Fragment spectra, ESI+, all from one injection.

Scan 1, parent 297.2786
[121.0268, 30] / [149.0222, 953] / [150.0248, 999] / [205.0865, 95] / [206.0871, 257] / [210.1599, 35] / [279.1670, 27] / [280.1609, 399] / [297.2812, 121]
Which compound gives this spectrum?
Unassigned. RT = 171 s

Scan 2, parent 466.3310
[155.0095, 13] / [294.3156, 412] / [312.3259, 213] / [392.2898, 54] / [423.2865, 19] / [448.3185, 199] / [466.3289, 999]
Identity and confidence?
Fragment formulas: 312.3259 C20H42NO+, 294.3156 C20H40N+. Likely formula C23H48NO6P ([M+H]+, ion C23H49NO6P+). Class: Glycerophospholipids. Confidence 0.98. RT = 172 s

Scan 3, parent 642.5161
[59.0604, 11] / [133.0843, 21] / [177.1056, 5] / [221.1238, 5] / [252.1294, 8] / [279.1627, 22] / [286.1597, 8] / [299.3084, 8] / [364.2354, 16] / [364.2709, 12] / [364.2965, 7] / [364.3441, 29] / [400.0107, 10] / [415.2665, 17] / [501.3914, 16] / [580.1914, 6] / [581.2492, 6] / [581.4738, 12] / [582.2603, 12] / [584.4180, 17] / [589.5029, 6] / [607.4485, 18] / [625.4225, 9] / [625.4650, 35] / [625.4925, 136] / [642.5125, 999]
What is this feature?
Main product ions: 625.4925 C37H66N2NaO4+, 59.0604 C2H7N2+. Level 4: C37H69N3O4 | [M+Na]+. RT = 172 s

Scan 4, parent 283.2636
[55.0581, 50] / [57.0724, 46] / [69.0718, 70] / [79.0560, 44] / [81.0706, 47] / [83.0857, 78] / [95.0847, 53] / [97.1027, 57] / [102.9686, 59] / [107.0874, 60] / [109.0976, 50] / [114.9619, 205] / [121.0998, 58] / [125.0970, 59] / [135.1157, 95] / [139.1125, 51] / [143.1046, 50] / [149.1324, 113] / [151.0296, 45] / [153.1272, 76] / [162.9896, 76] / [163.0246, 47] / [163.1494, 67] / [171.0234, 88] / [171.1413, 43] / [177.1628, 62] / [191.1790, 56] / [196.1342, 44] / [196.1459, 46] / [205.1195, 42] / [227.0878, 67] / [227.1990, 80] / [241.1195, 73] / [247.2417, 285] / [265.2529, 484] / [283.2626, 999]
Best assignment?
Fragments: 265.2529 C18H33O+, 247.2417 C18H31+, 227.1990 C14H27O2+, 149.1324 C11H17+, 135.1157 C10H15+, 83.0857 C6H11+. Composition C18H35O2+; not identified further. Confidence 1.00. RT = 181 s

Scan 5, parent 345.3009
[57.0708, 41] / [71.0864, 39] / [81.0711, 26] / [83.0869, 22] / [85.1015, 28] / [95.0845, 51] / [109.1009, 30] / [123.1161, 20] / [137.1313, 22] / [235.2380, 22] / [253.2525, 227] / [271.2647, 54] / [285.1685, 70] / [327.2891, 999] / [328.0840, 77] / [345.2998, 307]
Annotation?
Fragment formulas: 327.2891 C20H39O3+, 253.2525 C17H33O+, 95.0845 C7H11+, 57.0708 C4H9+. Composition C20H41O4+; not identified further. Class: Glycerolipids. Confidence 1.00. RT = 186 s

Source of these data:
Species: Mus musculus
This injection: method: QTOF positive mode; genotype: RAGE knockout; treatment: BSA (control); material: macrophages
Title: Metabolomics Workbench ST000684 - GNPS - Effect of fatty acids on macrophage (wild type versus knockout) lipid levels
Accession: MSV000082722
